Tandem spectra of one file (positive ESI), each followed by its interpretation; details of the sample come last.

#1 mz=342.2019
# big peaks (50-100%)
342.2018 [C16H28N3O5+ precursor]
# mid-size peaks (10-50%)
86.0600 [C4H8NO+], 146.0810 [C6H12NO3+], 173.0920 [C7H13N2O3+]
# small peaks (0-10%)
325.1748 [C16H25N2O5+ (loss of NH3)], 197.1279 [C10H17N2O2+], 170.1167 [C9H16NO2+], 128.0707 [C6H10NO2+], 216.1427, 241.1182 [C11H17N2O4+], 257.1499 [C12H21N2O4+ (loss of C4H7NO)], 100.0756 [C5H10NO+], 241.1406, 310.1772 [C15H24N3O4+ (loss of CH4O)], 198.1723
Annotation?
Likely formula C16H27N3O5 ([M+H]+, ion C16H28N3O5+). RT 0.5 min.

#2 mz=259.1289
# big peaks (50-100%)
241.1181 [C11H17N2O4+ (loss of H2O)], 83.0492 [C5H7O+], 227.1391
# mid-size peaks (10-50%)
101.0709 [C4H9N2O+], 157.0608 [C6H9N2O3+], 114.0549 [C5H8NO2+], 127.0753 [C7H11O2+], 259.1287 [C11H19N2O5+ precursor], 213.1234 [C10H17N2O3+ (loss of CH2O2)], 183.0761 [C8H11N2O3+ (loss of C3H8O2)], 195.1128 [C10H15N2O2+ (loss of CH2O2 + H2O)], 167.1178 [C9H15N2O+ (loss of C2H4O4)], 223.1077 [C11H15N2O3+ (loss of 2 H2O)], 129.0657 [C5H9N2O2+], 155.0813 [C7H11N2O2+], 142.0498 [C6H8NO3+], 159.0762 [C6H11N2O3+], 185.0553 [C7H9N2O4+ (loss of C4H10O)], 102.0548 [C4H8NO2+], 127.0863 [C6H11N2O+], 111.0551 [C5H7N2O+], 86.0601 [C4H8NO+]
What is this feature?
The ion is C11H19N2O5+. RT 0.5 min.

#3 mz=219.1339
# big peaks (50-100%)
174.0759 [C7H12NO4+ (loss of C2H7N)], 114.0548 [C5H8NO2+], 219.1335 [C9H19N2O4+ precursor]
# mid-size peaks (10-50%)
142.0498 [C6H8NO3+ (loss of C3H11NO)], 146.0808 [C6H12NO3+ (loss of C3H7NO)], 86.0600 [C4H8NO+]
# small peaks (0-10%)
143.1177 [C7H15N2O+ (loss of C2H4O3)], 159.0655 [C7H11O4+ (loss of C2H8N2)], 156.1019 [C8H14NO2+ (loss of CH5NO2)], 173.1286 [C8H17N2O2+ (loss of CH2O2)], 141.0288, 128.0703 [C6H10NO2+ (loss of C3H9NO2)], 84.0443 [C4H6NO+], 96.0442 [C5H6NO+], 84.0806 [C5H10N+], 191.0590, 87.0439, 136.0601, 102.0549, 187.1077, 119.0341, 201.0585
Which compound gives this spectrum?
The ion is C9H19N2O4+. RT 0.5 min.

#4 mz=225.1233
# big peaks (50-100%)
197.1281 [C10H17N2O2+ (loss of CO)], 225.1232 [C11H17N2O3+ precursor]
# mid-size peaks (10-50%)
86.0600 [C4H8NO+], 141.0656 [C6H9N2O2+ (loss of C5H8O)], 155.0813 [C7H11N2O2+ (loss of C4H6O)], 151.1228 [C9H15N2+ (loss of C2H2O3)], 84.0808 [C5H10N+], 183.0761 [C8H11N2O3+ (loss of C3H6)], 129.0656 [C5H9N2O2+ (loss of C6H8O)], 169.1333 [C9H17N2O+ (loss of C2O2)]
# small peaks (0-10%)
169.0605 [C7H9N2O3+ (loss of C4H8)], 179.1176, 86.0964, 84.0444
What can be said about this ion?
The ion is C11H17N2O3+. Class: Carboxylic acids and derivatives. RT 0.6 min.

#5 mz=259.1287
# big peaks (50-100%)
83.0492 [C5H7O+], 241.1181 [C11H17N2O4+ (loss of H2O)], 259.1289 [C11H19N2O5+ precursor], 227.1388, 101.0709 [C4H9N2O+], 132.0654 [C5H10NO3+]
# mid-size peaks (10-50%)
213.1232 [C10H17N2O3+ (loss of CH2O2)], 127.0754 [C7H11O2+], 114.0548 [C5H8NO2+], 167.1178 [C9H15N2O+ (loss of C2H4O4)], 159.0765 [C6H11N2O3+], 86.0601 [C4H8NO+], 142.0497 [C6H8NO3+], 130.0497 [C5H8NO3+], 84.0445 [C4H6NO+], 129.0657 [C5H9N2O2+], 157.0605 [C6H9N2O3+], 102.0913 [C5H12NO+], 185.0556 [C7H9N2O4+ (loss of C4H10O)], 102.0550 [C4H8NO2+], 169.0603 [C7H9N2O3+ (loss of C4H10O2)], 86.0964 [C5H12N+]
Which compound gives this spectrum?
The ion is C11H19N2O5+. RT 0.6 min.

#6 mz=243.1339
# big peaks (50-100%)
225.1232 [C11H17N2O3+ (loss of H2O)], 141.0656 [C6H9N2O2+]
# mid-size peaks (10-50%)
86.0600 [C4H8NO+], 169.0606 [C7H9N2O3+ (loss of C4H10O)], 197.1281 [C10H17N2O2+ (loss of CH2O2)], 243.1339 [C11H19N2O4+ precursor]
# small peaks (0-10%)
198.1122 [C10H16NO3+ (loss of CH3NO)], 155.0813 [C7H11N2O2+ (loss of C4H8O2)], 183.0761, 131.0813, 85.0648
Identity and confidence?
Likely formula C11H18N2O4 ([M+H]+, ion C11H19N2O4+). RT 0.5 min.
Candidates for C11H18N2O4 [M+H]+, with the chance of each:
  CC(C)CC1NC(=O)C2(O)CC(O)CN2C1=O (0.09)
  CC(C)CC1NC(=O)C2(O)C(O)CCN2C1=O (in silico) (0.06)
  Matsudipeptide B, CCC(C)C1NC(=O)C2(OO)CCCN2C1=O (0.05)
  Actinozine A, CC(C)CC1NC(=O)C2(OO)CCCN2C1=O (0.03)
  not listed (0.77)

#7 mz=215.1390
# big peaks (50-100%)
86.0600 [C4H8NO+]
# mid-size peaks (10-50%)
170.1174 [C9H16NO2+ (loss of CH3NO)], 198.1122 [C10H16NO3+ (loss of NH3)], 131.0814 [C5H11N2O2+ (loss of C5H8O)]
# small peaks (0-10%)
86.0964 [C5H12N+], 85.0648 [C5H9O+], 215.1393 [C10H19N2O3+ precursor], 102.0548
Best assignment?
Likely formula C10H18N2O3 ([M+H]+, ion C10H19N2O3+). RT 0.7 min.

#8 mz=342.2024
# big peaks (50-100%)
342.2021 [C16H28N3O5+ precursor]
# mid-size peaks (10-50%)
146.0810 [C6H12NO3+], 86.0601 [C4H8NO+], 173.0919 [C7H13N2O3+]
# small peaks (0-10%)
170.1171 [C9H16NO2+], 325.1758 [C16H25N2O5+ (loss of NH3)], 197.1283 [C10H17N2O2+], 241.1189 [C11H17N2O4+], 128.0701 [C6H10NO2+], 310.1737, 140.0676, 284.0087, 257.1488, 284.9821, 86.0964, 223.1092, 100.0757, 141.0649
What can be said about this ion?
Likely formula C16H27N3O5 ([M+H]+, ion C16H28N3O5+). Class: Carboxylic acids and derivatives. RT 0.6 min.

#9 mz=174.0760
# big peaks (50-100%)
114.0548 [C5H8NO2+ (loss of C2H4O2)]
# mid-size peaks (10-50%)
86.0600 [C4H8NO+ (loss of C3H4O3)], 146.0810 [C6H12NO3+ (loss of CO)], 174.0760 [C7H12NO4+ precursor], 142.0498 [C6H8NO3+ (loss of CH4O)]
# small peaks (0-10%)
128.0705 [C6H10NO2+ (loss of CH2O2)], 88.0393 [C3H6NO2+ (loss of C4H6O2)], 100.0755, 96.0443
Best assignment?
The ion is C7H12NO4+. Class: Carboxylic acids and derivatives. RT 0.6 min.

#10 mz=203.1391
# big peaks (50-100%)
203.1389 [C9H19N2O3+ precursor], 102.0913 [C5H12NO+]
# mid-size peaks (10-50%)
120.0655 [C4H10NO3+ (loss of C5H9N)], 102.0549 [C4H8NO2+], 84.0444 [C4H6NO+]
# small peaks (0-10%)
103.0388 [C4H7O3+], 143.1176 [C7H15N2O+ (loss of C2H4O2)], 84.0808 [C5H10N+], 186.1122 [C9H16NO3+ (loss of NH3)], 180.0814, 101.0707 [C4H9N2O+], 185.1282, 85.0284
Identity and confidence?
The ion is C9H19N2O3+. RT 0.6 min.

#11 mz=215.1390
# big peaks (50-100%)
86.0600 [C4H8NO+]
# mid-size peaks (10-50%)
170.1173 [C9H16NO2+ (loss of CH3NO)], 198.1121 [C10H16NO3+ (loss of NH3)], 86.0964 [C5H12N+]
# small peaks (0-10%)
131.0813 [C5H11N2O2+ (loss of C5H8O)], 85.0648 [C5H9O+], 215.1396 [C10H19N2O3+ precursor], 102.0548
Annotation?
Likely formula C10H18N2O3 ([M+H]+, ion C10H19N2O3+). Class: Carboxylic acids and derivatives. RT 0.6 min.

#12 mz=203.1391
# big peaks (50-100%)
102.0913 [C5H12NO+]
# mid-size peaks (10-50%)
203.1389 [C9H19N2O3+ precursor], 102.0549 [C4H8NO2+]
# small peaks (0-10%)
180.0812, 120.0658 [C4H10NO3+ (loss of C5H9N)], 84.0443 [C4H6NO+], 158.1175 [C8H16NO2+ (loss of CH3NO)], 98.0962 [C6H12N+], 101.0710, 103.0389, 99.0801, 84.0810, 148.9767, 95.0855, 185.1290, 143.1177, 158.0813, 159.9758, 129.1381, 140.1067
Annotation?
The ion is C9H19N2O3+. RT 0.7 min.

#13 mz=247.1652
# big peaks (50-100%)
134.0810 [C5H12NO3+], 86.0964 [C5H12N+]
# mid-size peaks (10-50%)
117.0545 [C5H9O3+], 247.1656 [C11H23N2O4+ precursor], 102.0549 [C4H8NO2+], 84.0444 [C4H6NO+], 144.0654 [C6H10NO3+]
# small peaks (0-10%)
229.1546 [C11H21N2O3+ (loss of H2O)], 116.0705 [C5H10NO2+], 146.0447, 215.0885, 219.1129, 99.0438, 85.0285
Best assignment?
Likely formula C11H22N2O4 ([M+H]+, ion C11H23N2O4+). RT 0.7 min.
Candidates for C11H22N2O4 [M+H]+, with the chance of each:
  4-[(2-amino-4-methylpentanoyl)amino]-3-methoxybutanoic acid, COC(CNC(=O)C(N)CC(C)C)CC(=O)O (0.11)
  COC(=O)CC(O)CNC(=O)C(N)CC(C)C (in silico) (0.04)
  not listed (0.85)

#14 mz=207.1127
# big peaks (50-100%)
207.1125 [C11H15N2O2+ precursor]
# mid-size peaks (10-50%)
94.0286 [C5H4NO+], 86.0964 [C5H12N+]
# small peaks (0-10%)
112.0756 [C6H10NO+ (loss of C5H5NO)], 151.0499 [C7H7N2O2+ (loss of C4H8)], 83.0492 [C5H7O+], 179.1176 [C10H15N2O+ (loss of CO)], 80.0496 [C5H6N+], 136.1118 [C9H14N+ (loss of C2HNO2)], 163.1224, 96.0444
Best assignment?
The ion is C11H15N2O2+. RT 0.8 min.

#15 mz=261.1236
# big peaks (50-100%)
261.1243 [C14H17N2O3+ precursor], 120.0807 [C8H10N+]
# mid-size peaks (10-50%)
86.0600 [C4H8NO+], 170.0682, 233.1286
# small peaks (0-10%)
215.1179 [C13H15N2O+ (loss of CH2O2)], 199.1157, 170.0959 [C12H12N+ (loss of C2H5NO3)], 187.1228 [C12H15N2+ (loss of C2H2O3)], 114.0549 [C5H8NO2+], 237.9085, 136.0755, 131.0491 [C9H7O+], 171.1202, 87.0632, 216.1424, 160.0601, 188.1065 [C12H14NO+ (loss of C2H3NO2)], 170.1172, 103.0536 [C8H7+]
What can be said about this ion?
Level 3: C14H16N2O3 | [M+H]+ | cyclo(-L-Phe-D-6-Hyp) or isomer | c1ccc(CC2NC(=O)C3(O)CCCN3C2=O)cc1 The isomer cyclo(Phe-4-Hyp) (O=C1NC(Cc2ccccc2)C(=O)N2CC(O)CC12) fits about as well. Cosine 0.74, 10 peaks. RT 0.7 min.

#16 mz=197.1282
# big peaks (50-100%)
169.1332 [C9H17N2O+ (loss of CO)], 197.1280 [C10H17N2O2+ precursor]
# mid-size peaks (10-50%)
151.1228 [C9H15N2+ (loss of CH2O2)]
# small peaks (0-10%)
84.0808 [C5H10N+], 101.0708 [C4H9N2O+ (loss of C6H8O)], 86.0600 [C4H8NO+], 113.0707, 141.0658
Which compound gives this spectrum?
The ion is C10H17N2O2+. Possibly formed in the source. RT 0.8 min.

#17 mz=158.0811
# big peaks (50-100%)
113.0596 [C6H9O2+ (loss of CH3NO)], 95.0491 [C6H7O+ (loss of CH5NO2)], 112.0756 [C6H10NO+ (loss of CH2O2)]
# mid-size peaks (10-50%)
99.0804 [C6H11O+ (loss of CHNO2)], 98.0600 [C5H8NO+ (loss of C2H4O2)], 158.0811 [C7H12NO3+ precursor], 125.0024, 98.0964, 130.0861 [C6H12NO2+ (loss of CO)], 106.9919, 97.0076, 95.0855
# small peaks (0-10%)
85.0648 [C5H9O+ (loss of C2H3NO2)], 78.9972, 94.0651 [C6H8N+ (loss of CH2O2 + H2O)], 140.1069, 84.0808 [C5H10N+ (loss of C2H2O3)], 126.0550, 83.0491, 111.9683, 116.1068
What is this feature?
Likely formula C7H11NO3 ([M+H]+, ion C7H12NO3+). RT 0.7 min.

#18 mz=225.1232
# big peaks (50-100%)
197.1281 [C10H17N2O2+ (loss of CO)], 225.1232 [C11H17N2O3+ precursor], 86.0600 [C4H8NO+]
# mid-size peaks (10-50%)
141.0656 [C6H9N2O2+ (loss of C5H8O)], 155.0813 [C7H11N2O2+ (loss of C4H6O)], 183.0762 [C8H11N2O3+ (loss of C3H6)], 169.0605 [C7H9N2O3+ (loss of C4H8)], 84.0808 [C5H10N+]
# small peaks (0-10%)
129.0656, 151.1229, 180.1017, 138.0546
Which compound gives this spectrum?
The ion is C11H17N2O3+. RT 0.5 min.

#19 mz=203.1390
# big peaks (50-100%)
203.1388 [C9H19N2O3+ precursor]
# mid-size peaks (10-50%)
120.0654 [C4H10NO3+ (loss of C5H9N)], 84.0444 [C4H6NO+], 102.0548 [C4H8NO2+], 103.0388 [C4H7O3+]
# small peaks (0-10%)
143.1177 [C7H15N2O+ (loss of C2H4O2)], 84.0808 [C5H10N+], 186.1122 [C9H16NO3+ (loss of NH3)], 185.1282 [C9H17N2O2+ (loss of H2O)], 85.0284 [C4H5O2+], 101.1072 [C5H13N2+]
Best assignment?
The ion is C9H19N2O3+. RT 0.5 min.

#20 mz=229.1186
# big peaks (50-100%)
211.1075 [C10H15N2O3+ (loss of H2O)], 141.1020 [C7H13N2O+ (loss of C3H4O3)], 169.0970 [C8H13N2O2+ (loss of C2H4O2)]
# mid-size peaks (10-50%)
169.1333, 113.0344 [C4H5N2O2+], 85.0396 [C3H5N2O+], 113.1073 [C6H13N2+]
# small peaks (0-10%)
229.1180 [C10H17N2O4+ precursor], 86.0600 [C4H8NO+], 197.1283, 113.0707 [C5H9N2O+], 86.0964, 155.1179, 84.0807, 145.0968, 183.1128, 128.0703, 100.0755, 101.0706, 166.0865, 194.0808
Which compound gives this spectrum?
Likely formula C10H16N2O4 ([M+H]+, ion C10H17N2O4+). RT 0.8 min.
Candidates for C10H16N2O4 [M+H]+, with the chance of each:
  CC(C)CC1NC(=O)C(CC(=O)O)NC1=O (0.17)
  2-(5-butan-2-yl-3,6-dioxopiperazin-2-yl)acetic acid, CCC(C)C1NC(=O)C(CC(=O)O)NC1=O (in silico) (0.04)
  not listed (0.79)

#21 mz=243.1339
# big peaks (50-100%)
225.1231 [C11H17N2O3+ (loss of H2O)], 141.0656 [C6H9N2O2+]
# mid-size peaks (10-50%)
197.1281 [C10H17N2O2+ (loss of CH2O2)], 86.0600 [C4H8NO+], 169.0605 [C7H9N2O3+ (loss of C4H10O)], 243.1337 [C11H19N2O4+ precursor]
# small peaks (0-10%)
151.1227 [C9H15N2+ (loss of C2H4O4)], 86.0964 [C5H12N+], 169.1332 [C9H17N2O+ (loss of C2H2O3)], 198.1121, 155.0813, 84.0807, 183.0760
Best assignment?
Likely formula C11H18N2O4 ([M+H]+, ion C11H19N2O4+). RT 0.6 min.

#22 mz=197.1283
# big peaks (50-100%)
197.1282 [C10H17N2O2+ precursor], 169.1334 [C9H17N2O+ (loss of CO)]
# mid-size peaks (10-50%)
151.1228 [C9H15N2+ (loss of CH2O2)], 84.0808 [C5H10N+]
# small peaks (0-10%)
101.0709 [C4H9N2O+ (loss of C6H8O)], 86.0601 [C4H8NO+], 141.0657 [C6H9N2O2+ (loss of C4H8)], 179.1182, 134.0963, 83.0604
Best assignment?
The ion is C10H17N2O2+. Possibly formed in the source. RT 0.7 min.

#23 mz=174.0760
# big peaks (50-100%)
114.0548 [C5H8NO2+ (loss of C2H4O2)]
# mid-size peaks (10-50%)
86.0600 [C4H8NO+ (loss of C3H4O3)], 146.0810 [C6H12NO3+ (loss of CO)], 142.0497 [C6H8NO3+ (loss of CH4O)]
# small peaks (0-10%)
174.0758 [C7H12NO4+ precursor], 128.0704 [C6H10NO2+ (loss of CH2O2)], 100.0756, 96.0443
Which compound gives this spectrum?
The ion is C7H12NO4+. RT 0.5 min.

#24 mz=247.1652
# big peaks (50-100%)
134.0810 [C5H12NO3+], 86.0964 [C5H12N+]
# mid-size peaks (10-50%)
117.0546 [C5H9O3+], 247.1657 [C11H23N2O4+ precursor], 102.0549 [C4H8NO2+], 144.0655 [C6H10NO3+], 84.0444 [C4H6NO+], 229.1547 [C11H21N2O3+ (loss of H2O)]
# small peaks (0-10%)
146.0448 [C5H8NO4+], 116.0704 [C5H10NO2+], 152.0705 [C8H10NO2+ (loss of C3H13NO2)], 219.1128, 215.0886, 143.1179
What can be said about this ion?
Likely formula C11H22N2O4 ([M+H]+, ion C11H23N2O4+). RT 0.6 min.
Candidates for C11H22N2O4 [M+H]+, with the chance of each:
  4-[(2-amino-4-methylpentanoyl)amino]-3-methoxybutanoic acid, COC(CNC(=O)C(N)CC(C)C)CC(=O)O (0.11)
  COC(=O)CC(O)CNC(=O)C(N)CC(C)C (in silico) (0.04)
  not listed (0.85)

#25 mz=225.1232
# big peaks (50-100%)
197.1281 [C10H17N2O2+ (loss of CO)], 151.1228 [C9H15N2+ (loss of C2H2O3)]
# mid-size peaks (10-50%)
225.1231 [C11H17N2O3+ precursor], 169.1333 [C9H17N2O+ (loss of C2O2)], 84.0808 [C5H10N+], 86.0600 [C4H8NO+], 141.0656 [C6H9N2O2+ (loss of C5H8O)]
# small peaks (0-10%)
155.0813 [C7H11N2O2+ (loss of C4H6O)], 183.0761 [C8H11N2O3+ (loss of C3H6)], 179.1176 [C10H15N2O+ (loss of CH2O2)], 129.0657, 134.0962, 80.0495, 82.0651
What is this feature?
The ion is C11H17N2O3+. RT 0.7 min.

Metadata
Instrument: Q Exactive
Run type: blank
Method: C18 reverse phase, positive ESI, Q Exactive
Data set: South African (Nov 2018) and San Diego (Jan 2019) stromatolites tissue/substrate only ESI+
